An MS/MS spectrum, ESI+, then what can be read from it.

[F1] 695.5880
127.1094/51
133.0854/51
381.3010/100 (C23H41O4+)
422.3228/47
467.2906/49
468.8737/56
574.4907/42
575.4946/63 (C36H65NO4+•)
577.4961/44
578.5127/70 (C36H68NO4+)
598.4888/42
613.3327/56
Annotation?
Composition C41H79N2O6+; not identified further. This ion alone may not settle the call. Retention 355 s. Collision energy 20.

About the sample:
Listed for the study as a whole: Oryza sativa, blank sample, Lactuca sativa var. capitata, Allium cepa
MS platform: Waters Xevo G2 Q-Tof
Sample: organism: Persea americana; tissue: fruit storage parenchyma(fruit flesh)
Dataset: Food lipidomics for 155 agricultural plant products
